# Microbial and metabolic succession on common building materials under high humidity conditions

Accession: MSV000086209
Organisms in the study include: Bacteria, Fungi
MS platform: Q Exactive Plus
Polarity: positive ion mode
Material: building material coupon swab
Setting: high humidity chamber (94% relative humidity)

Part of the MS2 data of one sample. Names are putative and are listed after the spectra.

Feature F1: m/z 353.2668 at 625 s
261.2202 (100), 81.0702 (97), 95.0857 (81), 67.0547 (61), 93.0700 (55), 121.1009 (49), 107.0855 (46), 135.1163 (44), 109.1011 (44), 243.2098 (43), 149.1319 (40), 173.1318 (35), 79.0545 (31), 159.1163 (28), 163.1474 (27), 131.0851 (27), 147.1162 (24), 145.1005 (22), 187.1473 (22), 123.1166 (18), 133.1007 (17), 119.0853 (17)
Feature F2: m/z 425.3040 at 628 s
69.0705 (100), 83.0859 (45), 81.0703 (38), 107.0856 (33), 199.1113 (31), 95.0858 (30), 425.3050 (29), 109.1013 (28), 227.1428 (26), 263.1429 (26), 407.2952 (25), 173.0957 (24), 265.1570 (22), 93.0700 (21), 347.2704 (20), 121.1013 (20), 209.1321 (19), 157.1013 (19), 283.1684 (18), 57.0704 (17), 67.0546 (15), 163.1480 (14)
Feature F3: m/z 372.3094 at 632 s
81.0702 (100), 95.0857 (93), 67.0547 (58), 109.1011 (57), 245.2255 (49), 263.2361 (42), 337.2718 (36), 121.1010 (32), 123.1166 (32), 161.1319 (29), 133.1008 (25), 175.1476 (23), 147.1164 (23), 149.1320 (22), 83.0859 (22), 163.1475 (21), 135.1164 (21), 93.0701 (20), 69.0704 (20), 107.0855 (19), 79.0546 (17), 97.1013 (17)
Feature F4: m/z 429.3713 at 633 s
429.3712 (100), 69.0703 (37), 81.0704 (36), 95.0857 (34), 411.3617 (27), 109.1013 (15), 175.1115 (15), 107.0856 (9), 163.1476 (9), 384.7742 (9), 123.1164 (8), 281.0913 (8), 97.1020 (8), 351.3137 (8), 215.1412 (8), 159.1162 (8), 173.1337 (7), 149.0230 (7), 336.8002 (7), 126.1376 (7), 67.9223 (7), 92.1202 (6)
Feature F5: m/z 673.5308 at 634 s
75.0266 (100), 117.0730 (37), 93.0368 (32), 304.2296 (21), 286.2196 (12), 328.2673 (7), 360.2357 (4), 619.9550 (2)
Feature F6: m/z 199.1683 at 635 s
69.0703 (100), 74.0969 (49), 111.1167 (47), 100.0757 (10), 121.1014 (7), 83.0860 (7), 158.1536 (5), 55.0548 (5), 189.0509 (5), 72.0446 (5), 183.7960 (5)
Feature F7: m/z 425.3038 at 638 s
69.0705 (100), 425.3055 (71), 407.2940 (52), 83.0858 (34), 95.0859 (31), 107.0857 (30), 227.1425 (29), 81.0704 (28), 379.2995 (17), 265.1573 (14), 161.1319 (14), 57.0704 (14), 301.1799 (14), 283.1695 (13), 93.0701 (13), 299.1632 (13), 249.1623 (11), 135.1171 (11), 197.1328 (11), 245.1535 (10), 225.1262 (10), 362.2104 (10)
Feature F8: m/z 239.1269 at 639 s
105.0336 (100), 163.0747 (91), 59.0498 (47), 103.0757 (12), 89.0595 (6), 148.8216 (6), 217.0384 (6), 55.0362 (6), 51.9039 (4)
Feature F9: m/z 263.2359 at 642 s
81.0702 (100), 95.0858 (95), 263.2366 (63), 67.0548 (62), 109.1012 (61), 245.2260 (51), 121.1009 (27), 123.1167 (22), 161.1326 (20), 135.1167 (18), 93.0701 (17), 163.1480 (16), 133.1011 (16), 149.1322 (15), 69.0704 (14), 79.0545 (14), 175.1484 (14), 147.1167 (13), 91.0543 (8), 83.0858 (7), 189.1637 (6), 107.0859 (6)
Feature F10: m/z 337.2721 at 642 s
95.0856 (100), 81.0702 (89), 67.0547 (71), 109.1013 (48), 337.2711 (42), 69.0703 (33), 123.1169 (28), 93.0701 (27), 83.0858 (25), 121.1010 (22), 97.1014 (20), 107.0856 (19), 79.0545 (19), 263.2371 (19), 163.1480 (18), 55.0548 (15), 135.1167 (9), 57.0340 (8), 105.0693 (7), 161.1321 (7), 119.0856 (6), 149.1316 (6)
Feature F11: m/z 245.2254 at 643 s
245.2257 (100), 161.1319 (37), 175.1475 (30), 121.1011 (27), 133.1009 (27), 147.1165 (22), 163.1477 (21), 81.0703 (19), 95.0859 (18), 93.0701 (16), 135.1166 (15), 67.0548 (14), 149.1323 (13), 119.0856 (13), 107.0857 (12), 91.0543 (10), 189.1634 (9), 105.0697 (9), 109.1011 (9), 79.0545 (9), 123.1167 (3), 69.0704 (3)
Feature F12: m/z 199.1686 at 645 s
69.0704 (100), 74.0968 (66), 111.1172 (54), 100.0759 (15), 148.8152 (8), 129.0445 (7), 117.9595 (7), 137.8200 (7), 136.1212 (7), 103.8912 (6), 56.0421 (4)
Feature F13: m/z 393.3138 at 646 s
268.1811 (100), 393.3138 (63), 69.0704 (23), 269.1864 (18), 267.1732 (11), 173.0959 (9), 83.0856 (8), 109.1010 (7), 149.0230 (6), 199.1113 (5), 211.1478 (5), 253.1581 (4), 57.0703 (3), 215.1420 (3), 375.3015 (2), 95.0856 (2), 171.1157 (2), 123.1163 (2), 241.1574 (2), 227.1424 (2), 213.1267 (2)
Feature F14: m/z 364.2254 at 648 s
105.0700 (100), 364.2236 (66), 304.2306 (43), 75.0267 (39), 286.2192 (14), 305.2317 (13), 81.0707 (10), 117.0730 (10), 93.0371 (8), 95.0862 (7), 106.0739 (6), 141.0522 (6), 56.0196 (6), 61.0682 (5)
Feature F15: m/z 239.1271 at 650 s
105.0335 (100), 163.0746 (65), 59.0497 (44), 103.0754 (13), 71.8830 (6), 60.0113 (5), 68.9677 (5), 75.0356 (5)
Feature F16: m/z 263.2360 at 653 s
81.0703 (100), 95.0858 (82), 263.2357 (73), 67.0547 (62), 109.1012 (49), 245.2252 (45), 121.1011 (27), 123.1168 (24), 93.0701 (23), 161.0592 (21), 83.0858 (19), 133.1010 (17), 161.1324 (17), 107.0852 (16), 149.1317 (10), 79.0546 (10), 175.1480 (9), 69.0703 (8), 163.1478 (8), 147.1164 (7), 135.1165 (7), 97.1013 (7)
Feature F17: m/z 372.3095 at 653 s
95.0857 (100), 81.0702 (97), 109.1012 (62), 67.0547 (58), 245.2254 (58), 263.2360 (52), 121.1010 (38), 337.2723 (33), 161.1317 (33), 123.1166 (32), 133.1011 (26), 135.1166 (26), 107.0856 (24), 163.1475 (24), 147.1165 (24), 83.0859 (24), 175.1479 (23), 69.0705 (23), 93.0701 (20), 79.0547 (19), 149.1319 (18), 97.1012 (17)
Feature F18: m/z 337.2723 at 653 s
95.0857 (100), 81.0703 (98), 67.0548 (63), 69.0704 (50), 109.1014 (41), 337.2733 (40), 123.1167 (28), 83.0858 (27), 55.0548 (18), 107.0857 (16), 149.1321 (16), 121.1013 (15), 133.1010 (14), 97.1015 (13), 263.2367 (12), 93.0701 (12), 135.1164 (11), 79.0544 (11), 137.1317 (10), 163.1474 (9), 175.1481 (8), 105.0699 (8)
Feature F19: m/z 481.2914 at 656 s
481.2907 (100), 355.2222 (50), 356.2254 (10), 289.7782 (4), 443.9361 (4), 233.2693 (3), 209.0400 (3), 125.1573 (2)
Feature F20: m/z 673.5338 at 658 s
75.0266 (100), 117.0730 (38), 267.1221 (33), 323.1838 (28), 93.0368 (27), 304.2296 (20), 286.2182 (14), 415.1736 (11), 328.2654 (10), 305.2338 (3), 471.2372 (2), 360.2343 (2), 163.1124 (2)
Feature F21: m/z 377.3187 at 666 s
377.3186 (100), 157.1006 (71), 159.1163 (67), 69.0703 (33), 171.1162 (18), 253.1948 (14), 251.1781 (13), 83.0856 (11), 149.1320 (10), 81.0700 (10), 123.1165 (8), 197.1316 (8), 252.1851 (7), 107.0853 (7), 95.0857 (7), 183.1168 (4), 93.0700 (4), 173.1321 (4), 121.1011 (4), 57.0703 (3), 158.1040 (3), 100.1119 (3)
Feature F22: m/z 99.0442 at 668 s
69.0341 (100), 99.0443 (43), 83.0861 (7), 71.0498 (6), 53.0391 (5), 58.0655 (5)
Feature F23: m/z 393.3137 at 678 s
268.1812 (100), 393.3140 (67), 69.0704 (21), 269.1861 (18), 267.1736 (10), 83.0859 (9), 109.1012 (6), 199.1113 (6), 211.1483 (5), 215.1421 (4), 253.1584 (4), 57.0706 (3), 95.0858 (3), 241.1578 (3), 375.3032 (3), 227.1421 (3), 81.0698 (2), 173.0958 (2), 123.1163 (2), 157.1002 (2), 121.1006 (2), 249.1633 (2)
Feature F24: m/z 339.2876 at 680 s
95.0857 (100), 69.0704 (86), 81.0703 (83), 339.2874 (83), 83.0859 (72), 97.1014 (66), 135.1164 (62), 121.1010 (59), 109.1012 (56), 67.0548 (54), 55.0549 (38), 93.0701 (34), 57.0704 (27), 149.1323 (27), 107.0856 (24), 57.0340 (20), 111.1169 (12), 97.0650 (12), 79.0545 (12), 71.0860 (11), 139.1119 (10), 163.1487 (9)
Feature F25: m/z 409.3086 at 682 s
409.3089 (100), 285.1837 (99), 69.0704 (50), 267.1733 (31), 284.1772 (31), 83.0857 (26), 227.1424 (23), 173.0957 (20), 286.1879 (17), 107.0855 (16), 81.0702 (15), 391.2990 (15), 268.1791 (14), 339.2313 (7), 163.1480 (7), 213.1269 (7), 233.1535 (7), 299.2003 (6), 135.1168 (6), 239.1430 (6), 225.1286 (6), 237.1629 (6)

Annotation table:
F1 (353.2668): [M+H]+ of MG 18:3, C21H36O4.
F2 (425.3040): Best ion formula, uncertain: C28H41O3+.
F3 (372.3094): Lipid MG 18:2 (C21H38O4, [M+NH4]+), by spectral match. Double-bond position and branching are not determined. Class: monoacylglycerol.
F4 (429.3713): Ion formula C29H49O2+; adduct and structure open. Estimated probability 0.98.
F5 (673.5308): Unassigned.
F6 (199.1683): Ion C12H23O2+, likely [M+H]+ of C12H22O2; structure open.
F7 (425.3038): Ion formula C28H41O3+; adduct and structure open. Likely class: Steroids and steroid derivatives.
F8 (239.1269): Ion C13H19O4+, likely [M+H]+ of C13H18O4; structure open.
Possible structures for C13H18O4 [M+H]+ (probability): 2-[2-(2-methoxyethoxy)ethoxy]-1-phenylethanone, COCCOCCOCC(=O)c1ccccc1: 0.14; 1-(2-hydroxypropoxy)propan-2-yl benzoate, CC(O)COCC(C)OC(=O)c1ccccc1: 0.09; none of these: 0.77
F9 (263.2359): Ion formula C18H31O+; adduct and structure open. Likely class: Fatty Acyls.
F10 (337.2721): Ion formula C21H37O3+; adduct and structure open. Estimated probability 1.00.
F11 (245.2254): Ion formula C18H29+; adduct and structure open. Estimated probability 1.00.
F12 (199.1686): Ion C12H23O2+, likely [M+H]+ of C12H22O2; structure open.
F13 (393.3138): Ion formula C28H41O+; adduct and structure open.
F14 (364.2254): Unknown.
F15 (239.1271): Ion C13H19O4+, likely [M+H]+ of C13H18O4; structure open. Estimated probability 0.98.
Possible structures for C13H18O4 [M+H]+ (probability): 2-[2-(2-methoxyethoxy)ethoxy]-1-phenylethanone, COCCOCCOCC(=O)c1ccccc1: 0.14; 1-(2-hydroxypropoxy)propan-2-yl benzoate, CC(O)COCC(C)OC(=O)c1ccccc1: 0.09; none of these: 0.77
F16 (263.2360): Ion formula C18H31O+; adduct and structure open. Likely class: Fatty Acyls. Estimated probability 1.00.
F17 (372.3095): C21H38O4, seen as [M+NH4]+: MG 18:2. Compound class: monoacylglycerol.
F18 (337.2723): Ion formula C21H37O3+; adduct and structure open. Estimated probability 1.00.
F19 (481.2914): Unknown.
F20 (673.5338): No confident match or formula.
F21 (377.3187): Ion formula C28H41+; adduct and structure open.
Possible structures for C28H44O2 [M+H-2H2O]+ (probability): CC1=C(C=CC2=CCCC3(C)C2CCC3C(C)C=CC(C)C(C)C)CC(O)CC1O: 0.06; CC(C)C(C)C=CC(C)C1CCC2C3=C(CCC21C)C1(C)CCC(O)CC1(O)C=C3 (in silico): 0.05; none of these: 0.89
F22 (99.0442): Ion formula C5H7O2+; adduct and structure open. Estimated probability 0.99.
F23 (393.3137): Ion formula C28H41O+; adduct and structure open.
F24 (339.2876): Ion formula C21H39O3+; adduct and structure open. Likely class: Glycerolipids. Estimated probability 1.00.
F25 (409.3086): Ion formula C28H41O2+; adduct and structure open. Estimated probability 0.99.
